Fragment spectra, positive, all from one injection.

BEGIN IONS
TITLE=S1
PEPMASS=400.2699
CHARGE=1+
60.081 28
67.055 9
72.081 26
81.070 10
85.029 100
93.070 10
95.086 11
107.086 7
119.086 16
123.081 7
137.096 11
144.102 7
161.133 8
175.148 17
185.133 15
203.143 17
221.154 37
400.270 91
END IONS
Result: Fragments are those of a acylcarnitine. Mass fits CAR 14:2;O2, C21H37NO6, as [M+H]+. Observed at 3.5 min.
Peak assignments: 60.081 = C3H10N+; 67.055 = C5H7+; 72.081 = C4H10N+; 81.070 = C6H9+; 85.029 = C4H5O2+; 93.070 = C7H9+; 95.086 = C7H11+; 107.086 = C8H11+; 119.086 = C9H11+; 123.081 = C8H11O+; 137.096 = C9H13O+; 144.102 = C7H14NO2+; 161.133 = C12H17+; 175.148 = C13H19+; 185.133 = C14H17+; 203.143 = C14H19O+; 221.154 = C14H21O2+; 400.270 = C21H38NO6+ precursor

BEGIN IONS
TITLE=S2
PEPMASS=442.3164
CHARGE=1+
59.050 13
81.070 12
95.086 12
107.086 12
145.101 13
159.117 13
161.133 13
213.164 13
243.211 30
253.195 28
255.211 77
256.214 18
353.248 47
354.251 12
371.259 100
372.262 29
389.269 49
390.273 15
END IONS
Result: Likely formula C24H40O6 ([M+NH4]+, ion C24H44NO6+). Class: Steroids and steroid derivatives. Observed at 3.6 min.
Peak assignments: 59.050 = C3H7O+; 81.070 = C6H9+; 95.086 = C7H11+; 107.086 = C8H11+; 145.101 = C11H13+; 159.117 = C12H15+; 161.133 = C12H17+; 213.164 = C16H21+; 243.211 = C18H27+; 353.248 = C24H33O2+ loss of H11NO4; 371.259 = C24H35O3+ loss of H9NO3; 389.269 = C24H37O4+ loss of 2 H2O + NH3

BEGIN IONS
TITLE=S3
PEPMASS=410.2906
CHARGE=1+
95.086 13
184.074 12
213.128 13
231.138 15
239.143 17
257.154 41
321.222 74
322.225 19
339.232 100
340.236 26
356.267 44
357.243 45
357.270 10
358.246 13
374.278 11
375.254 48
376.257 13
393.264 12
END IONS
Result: Likely formula C23H36O5 ([M+NH4]+, ion C23H40NO5+). Class: Steroids and steroid derivatives. Observed at 3.6 min.
Chance of each structure for C23H36O5 [M+NH4]+: CC(CC(=O)O)C1CCC2C3C(=O)CC4CC(O)CCC4(C)C3CC(O)C12C, p=0.25; CC12CCC(O)CC1CC(=O)C1C2CC(O)C2(C)C(CCCC(=O)O)CCC12, p=0.07; CCCC1(C(O)CC=CC2C(O)CC(=O)C2CC=CCCCC(=O)O)CCC1, p=0.06; CC(CCC(=O)O)C1CCC2C3C(O)CC4CC(O)CCC4(C)C3CC3OC312, p=0.03; none of these, p=0.59
Peak assignments: 95.086 = C7H11+; 184.074 = C9H12O4+•; 213.128 = C15H17O+; 321.222 = C23H29O+ loss of H11NO4; 339.232 = C23H31O2+ loss of H9NO3; 357.243 = C23H33O3+ loss of 2 H2O + NH3; 375.254 = C23H35O4+ loss of H2O + NH3; 393.264 = C23H37O5+ loss of NH3

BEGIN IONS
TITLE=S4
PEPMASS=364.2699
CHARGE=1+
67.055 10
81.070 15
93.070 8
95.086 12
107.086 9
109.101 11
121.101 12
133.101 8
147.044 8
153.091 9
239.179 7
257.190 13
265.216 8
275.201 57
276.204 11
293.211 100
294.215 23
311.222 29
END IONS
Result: Likely formula C18H34O6 ([M+NH4]+, ion C18H38NO6+). Class: Fatty Acyls. Observed at 3.6 min.
Chance of each structure for C18H34O6 [M+NH4]+: Phloionic acid, O=C(O)CCCCCCCC(O)C(O)CCCCCCCC(=O)O, p=0.46; none of these, p=0.54
Peak assignments: 67.055 = C5H7+; 81.070 = C6H9+; 93.070 = C7H9+; 95.086 = C7H11+; 107.086 = C8H11+; 109.101 = C8H13+; 121.101 = C9H13+; 133.101 = C10H13+; 147.044 = C9H7O2+; 153.091 = C9H13O2+; 265.216 = C17H29O2+ loss of CH9NO4; 275.201 = C18H27O2+ loss of H11NO4; 293.211 = C18H29O3+ loss of H9NO3; 311.222 = C18H31O4+ loss of 2 H2O + NH3

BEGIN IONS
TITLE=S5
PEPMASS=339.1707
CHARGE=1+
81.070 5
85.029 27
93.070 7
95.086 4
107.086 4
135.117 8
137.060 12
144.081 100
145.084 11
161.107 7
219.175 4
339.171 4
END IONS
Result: Likely formula C20H22N2O3 ([M+H]+, ion C20H23N2O3+). Observed at 3.7 min.
Chance of each structure for C20H22N2O3 [M+H]+: COc1cc(CCC(=O)NCCc2c[nH]c3ccccc23)ccc1O (in silico), p=0.22; none of these, p=0.78
Peak assignments: 81.070 = C6H9+; 85.029 = C4H5O2+; 93.070 = C7H9+; 95.086 = C7H11+; 107.086 = C8H11+; 135.117 = C10H15+; 137.060 = C8H9O2+; 144.081 = C10H10N+; 161.107 = C10H13N2+; 339.171 = C20H23N2O3+ precursor

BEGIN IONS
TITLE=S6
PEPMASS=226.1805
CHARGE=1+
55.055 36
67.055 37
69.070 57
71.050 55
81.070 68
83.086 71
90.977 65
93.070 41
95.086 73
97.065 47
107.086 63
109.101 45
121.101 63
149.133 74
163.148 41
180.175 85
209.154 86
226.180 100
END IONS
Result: Ion formula C13H24NO2+; adduct and structure open. Observed at 3.7 min.
Peak assignments: 55.055 = C4H7+; 67.055 = C5H7+; 69.070 = C5H9+; 71.050 = C4H7O+; 81.070 = C6H9+; 83.086 = C6H11+; 93.070 = C7H9+; 95.086 = C7H11+; 97.065 = C6H9O+; 107.086 = C8H11+; 109.101 = C8H13+; 121.101 = C9H13+; 149.133 = C11H17+ loss of C2H7NO2; 163.148 = C12H19+ loss of CH5NO2; 180.175 = C12H22N+ loss of CH2O2; 209.154 = C13H21O2+ loss of NH3; 226.180 = C13H24NO2+ precursor

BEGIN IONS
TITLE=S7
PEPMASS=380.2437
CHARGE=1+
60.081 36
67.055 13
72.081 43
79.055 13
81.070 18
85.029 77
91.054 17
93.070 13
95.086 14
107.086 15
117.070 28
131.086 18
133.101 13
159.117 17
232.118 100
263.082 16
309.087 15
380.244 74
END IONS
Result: acylcarnitine; CAR 14:4;O; C21H33NO5; [M+H]+. Observed at 3.7 min.
Peak assignments: 60.081 = C3H10N+; 67.055 = C5H7+; 72.081 = C4H10N+; 79.055 = C6H7+; 81.070 = C6H9+; 85.029 = C4H5O2+; 91.054 = C7H7+; 93.070 = C7H9+; 95.086 = C7H11+; 107.086 = C8H11+; 117.070 = C9H9+; 131.086 = C10H11+; 133.101 = C10H13+; 159.117 = C12H15+; 232.118 = C10H18NO5+; 380.244 = C21H34NO5+ precursor

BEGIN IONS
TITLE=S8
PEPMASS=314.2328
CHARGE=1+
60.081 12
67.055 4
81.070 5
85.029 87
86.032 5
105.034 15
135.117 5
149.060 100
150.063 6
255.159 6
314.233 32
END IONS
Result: Lipid: CAR 10:1 (C17H31NO4, [M+H]+). Observed at 3.7 min.
Peak assignments: 60.081 = C3H10N+; 67.055 = C5H7+; 81.070 = C6H9+; 85.029 = C4H5O2+; 105.034 = C7H5O+; 135.117 = C10H15+; 149.060 = C9H9O2+; 255.159 = C14H23O4+ loss of C3H9N; 314.233 = C17H32NO4+ precursor

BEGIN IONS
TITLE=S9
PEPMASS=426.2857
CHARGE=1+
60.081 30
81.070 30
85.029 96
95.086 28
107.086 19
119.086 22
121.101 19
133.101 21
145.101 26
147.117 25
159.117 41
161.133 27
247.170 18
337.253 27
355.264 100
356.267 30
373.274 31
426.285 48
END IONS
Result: acylcarnitine; CAR 16:3;O2; C23H39NO6; [M+H]+. The places of the oxygens and of any double bond are not determined. Observed at 3.7 min.
Peak assignments: 60.081 = C3H10N+; 81.070 = C6H9+; 85.029 = C4H5O2+; 95.086 = C7H11+; 107.086 = C8H11+; 119.086 = C9H11+; 121.101 = C9H13+; 133.101 = C10H13+; 145.101 = C11H13+; 147.117 = C11H15+; 159.117 = C12H15+; 161.133 = C12H17+; 247.170 = C16H23O2+; 426.285 = C23H40NO6+ precursor

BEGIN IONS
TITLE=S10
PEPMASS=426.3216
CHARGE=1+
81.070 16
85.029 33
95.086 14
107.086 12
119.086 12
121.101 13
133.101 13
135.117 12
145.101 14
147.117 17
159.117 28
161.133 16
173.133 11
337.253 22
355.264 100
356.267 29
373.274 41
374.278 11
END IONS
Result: Ion formula C24H44NO5+; adduct and structure open. Class: Steroids and steroid derivatives. Observed at 3.8 min.
Peak assignments: 81.070 = C6H9+; 85.029 = C4H5O2+; 95.086 = C7H11+; 107.086 = C8H11+; 119.086 = C9H11+; 121.101 = C9H13+; 133.101 = C10H13+; 135.117 = C10H15+; 145.101 = C11H13+; 147.117 = C11H15+; 159.117 = C12H15+; 161.133 = C12H17+; 173.133 = C13H17+; 337.253 = C24H33O+ loss of H11NO4; 355.264 = C24H35O2+ loss of H9NO3; 373.274 = C24H37O3+ loss of 2 H2O + NH3

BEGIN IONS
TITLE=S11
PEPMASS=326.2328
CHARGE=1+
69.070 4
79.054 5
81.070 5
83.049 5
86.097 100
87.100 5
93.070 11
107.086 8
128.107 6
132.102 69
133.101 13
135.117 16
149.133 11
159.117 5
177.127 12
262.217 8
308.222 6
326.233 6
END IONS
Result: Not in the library, but it fragments like 3-hydroxylauroyl leucine (CCCCCCCCCC(O)CC(=O)NC(CC(C)C)C(=O)O) offset by -4.0313 = -H4. (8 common, 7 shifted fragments) So [M+H]+ of C18H31NO4. Most simply four fewer hydrogens (two more double bonds or rings), position undetermined. The formula is firmer than the structure. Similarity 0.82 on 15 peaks. Observed at 3.8 min.
Peak assignments: 69.070 = C5H9+; 79.054 = C6H7+; 81.070 = C6H9+; 86.097 = C5H12N+; 93.070 = C7H9+; 107.086 = C8H11+; 132.102 = C6H14NO2+; 159.117 = C12H15+; 177.127 = C12H17O+; 262.217 = C17H28NO+ loss of CH2O2 + H2O; 308.222 = C18H30NO3+ loss of H2O; 326.233 = C18H32NO4+ precursor

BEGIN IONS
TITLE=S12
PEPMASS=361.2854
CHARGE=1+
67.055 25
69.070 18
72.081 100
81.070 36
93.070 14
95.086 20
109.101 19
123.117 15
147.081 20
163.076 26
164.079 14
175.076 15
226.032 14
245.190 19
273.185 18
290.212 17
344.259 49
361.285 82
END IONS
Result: Ion formula C22H37N2O2+; adduct and structure open. Observed at 3.8 min.
Peak assignments: 67.055 = C5H7+; 69.070 = C5H9+; 72.081 = C4H10N+; 81.070 = C6H9+; 93.070 = C7H9+; 95.086 = C7H11+; 109.101 = C8H13+; 123.117 = C9H15+; 147.081 = C10H11O+; 163.076 = C10H11O2+; 175.076 = C11H11O2+; 245.190 = C17H25O+; 273.185 = C18H25O2+ loss of C4H12N2; 290.212 = C18H28NO2+ loss of C4H9N; 344.259 = C22H34NO2+ loss of NH3; 361.285 = C22H37N2O2+ precursor

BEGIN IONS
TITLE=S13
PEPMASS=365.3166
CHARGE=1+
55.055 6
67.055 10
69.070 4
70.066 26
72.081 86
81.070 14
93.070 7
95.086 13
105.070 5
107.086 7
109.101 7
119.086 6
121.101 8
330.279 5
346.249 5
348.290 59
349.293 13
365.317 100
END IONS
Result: Ion formula C22H41N2O2+; adduct and structure open. Observed at 3.8 min.
Peak assignments: 55.055 = C4H7+; 67.055 = C5H7+; 69.070 = C5H9+; 70.066 = C4H8N+; 72.081 = C4H10N+; 81.070 = C6H9+; 93.070 = C7H9+; 95.086 = C7H11+; 105.070 = C8H9+; 107.086 = C8H11+; 109.101 = C8H13+; 119.086 = C9H11+; 121.101 = C9H13+; 330.279 = C22H36NO+ loss of H2O + NH3; 348.290 = C22H38NO2+ loss of NH3; 365.317 = C22H41N2O2+ precursor

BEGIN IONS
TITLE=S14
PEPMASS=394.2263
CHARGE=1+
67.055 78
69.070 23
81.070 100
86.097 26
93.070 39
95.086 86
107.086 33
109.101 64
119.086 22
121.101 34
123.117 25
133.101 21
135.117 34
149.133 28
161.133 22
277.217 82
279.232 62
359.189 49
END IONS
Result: Ion formula C18H36NO6S+; adduct and structure open. Class: Fatty Acyls. Observed at 3.8 min.
Peak assignments: 67.055 = C5H7+; 69.070 = C5H9+; 81.070 = C6H9+; 93.070 = C7H9+; 95.086 = C7H11+; 107.086 = C8H11+; 109.101 = C8H13+; 119.086 = C9H11+; 121.101 = C9H13+; 123.117 = C9H15+; 133.101 = C10H13+; 135.117 = C10H15+; 149.133 = C11H17+; 161.133 = C12H17+; 359.189 = C18H31O5S+ loss of H2O + NH3

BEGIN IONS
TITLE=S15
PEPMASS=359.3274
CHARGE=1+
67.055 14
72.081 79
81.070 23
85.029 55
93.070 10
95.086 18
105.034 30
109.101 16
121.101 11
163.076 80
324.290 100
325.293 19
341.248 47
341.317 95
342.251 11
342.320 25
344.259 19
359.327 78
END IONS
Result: Likely formula C20H42N2O3 ([M+H]+, ion C20H43N2O3+). Observed at 3.8 min.
Chance of each structure for C20H42N2O3 [M+H]+: NCCCCNC(=O)CCCCCCCCC(O)CCCCCCO (in silico), p=0.06; NCCCCNC(=O)CCCCCCCC(O)CCCCCCCO (in silico), p=0.05; none of these, p=0.89
Peak assignments: 67.055 = C5H7+; 72.081 = C4H10N+; 81.070 = C6H9+; 85.029 = C4H5O2+; 93.070 = C7H9+; 95.086 = C7H11+; 105.034 = C7H5O+; 109.101 = C8H13+; 121.101 = C9H13+; 324.290 = C20H38NO2+ loss of H2O + NH3; 341.317 = C20H41N2O2+ loss of H2O; 359.327 = C20H43N2O3+ precursor

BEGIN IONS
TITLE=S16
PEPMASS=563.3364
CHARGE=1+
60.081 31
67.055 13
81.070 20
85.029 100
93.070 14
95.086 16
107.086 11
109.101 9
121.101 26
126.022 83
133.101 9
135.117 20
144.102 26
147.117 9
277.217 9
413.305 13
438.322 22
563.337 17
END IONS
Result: Likely formula C27H50N2O8S ([M+H]+, ion C27H51N2O8S+). Observed at 3.8 min.
Chance of each structure for C27H50N2O8S [M+H]+: C[N+](C)(C)CC(CC(=O)[O-])OC(=O)CCCCCCCC=CCCCCCCCC(=O)NCCS(=O)(=O)O (in silico), p=0.19; none of these, p=0.81
Peak assignments: 60.081 = C3H10N+; 67.055 = C5H7+; 81.070 = C6H9+; 85.029 = C4H5O2+; 93.070 = C7H9+; 95.086 = C7H11+; 107.086 = C8H11+; 109.101 = C8H13+; 121.101 = C9H13+; 126.022 = C2H8NO3S+; 133.101 = C10H13+; 135.117 = C10H15+; 144.102 = C7H14NO2+; 147.117 = C11H15+; 277.217 = C18H29O2+; 438.322 = C25H44NO5+; 563.337 = C27H51N2O8S+ precursor

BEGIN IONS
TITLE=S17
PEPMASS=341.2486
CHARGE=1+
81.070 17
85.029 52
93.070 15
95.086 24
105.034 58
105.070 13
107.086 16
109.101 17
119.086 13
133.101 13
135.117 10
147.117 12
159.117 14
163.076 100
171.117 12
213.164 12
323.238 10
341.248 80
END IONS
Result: Ion formula C23H33O2+; adduct and structure open. Observed at 3.8 min.
Peak assignments: 81.070 = C6H9+; 85.029 = C4H5O2+; 93.070 = C7H9+; 95.086 = C7H11+; 105.034 = C7H5O+; 105.070 = C8H9+; 107.086 = C8H11+; 109.101 = C8H13+; 119.086 = C9H11+; 133.101 = C10H13+; 135.117 = C10H15+; 147.117 = C11H15+; 159.117 = C12H15+; 163.076 = C10H11O2+; 171.117 = C13H15+; 213.164 = C16H21+; 323.238 = C23H31O+ loss of H2O; 341.248 = C23H33O2+ precursor

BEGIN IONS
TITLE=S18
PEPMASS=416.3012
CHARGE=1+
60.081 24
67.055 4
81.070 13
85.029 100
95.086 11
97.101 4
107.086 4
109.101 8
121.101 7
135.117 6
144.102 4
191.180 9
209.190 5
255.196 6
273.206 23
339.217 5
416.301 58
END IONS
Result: [M+H]+ of CAR 15:1;O2, C22H41NO6 (rule-based lipid annotation). Observed at 3.9 min.
Peak assignments: 60.081 = C3H10N+; 67.055 = C5H7+; 81.070 = C6H9+; 85.029 = C4H5O2+; 95.086 = C7H11+; 97.101 = C7H13+; 107.086 = C8H11+; 109.101 = C8H13+; 121.101 = C9H13+; 135.117 = C10H15+; 144.102 = C7H14NO2+; 191.180 = C14H23+; 209.190 = C14H25O+; 255.196 = C15H27O3+; 273.206 = C15H29O4+; 339.217 = C19H31O5+ loss of C3H11NO; 416.301 = C22H42NO6+ precursor

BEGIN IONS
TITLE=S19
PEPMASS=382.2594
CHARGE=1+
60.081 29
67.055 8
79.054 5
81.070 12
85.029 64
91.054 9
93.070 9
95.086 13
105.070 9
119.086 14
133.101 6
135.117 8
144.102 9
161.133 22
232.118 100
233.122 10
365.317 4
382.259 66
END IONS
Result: Lipid: CAR 14:3;O (C21H35NO5, [M+H]+). Observed at 3.9 min.
Peak assignments: 60.081 = C3H10N+; 67.055 = C5H7+; 79.054 = C6H7+; 81.070 = C6H9+; 85.029 = C4H5O2+; 91.054 = C7H7+; 93.070 = C7H9+; 95.086 = C7H11+; 105.070 = C8H9+; 119.086 = C9H11+; 133.101 = C10H13+; 135.117 = C10H15+; 144.102 = C7H14NO2+; 161.133 = C12H17+; 232.118 = C10H18NO5+; 382.259 = C21H36NO5+ precursor

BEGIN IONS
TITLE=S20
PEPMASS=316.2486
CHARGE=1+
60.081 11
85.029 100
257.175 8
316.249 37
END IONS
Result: [M+H]+ of CAR 10:0, C17H33NO4; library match, given at the level the spectrum supports. The spectrum gives chain length, not branching or attachment site. Belongs to acylcarnitine. Observed at 3.9 min.
Peak assignments: 60.081 = C3H10N+; 85.029 = C4H5O2+; 257.175 = C14H25O4+ loss of C3H9N; 316.249 = C17H34NO4+ precursor

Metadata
Sample origin: Mus musculus
Acquired on: Q Exactive
Study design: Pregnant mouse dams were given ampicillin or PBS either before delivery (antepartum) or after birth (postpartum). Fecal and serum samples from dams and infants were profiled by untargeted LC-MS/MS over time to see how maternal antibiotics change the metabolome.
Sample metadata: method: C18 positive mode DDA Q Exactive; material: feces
Dataset: Maternal Infant Mouse Antibiotics
Accession: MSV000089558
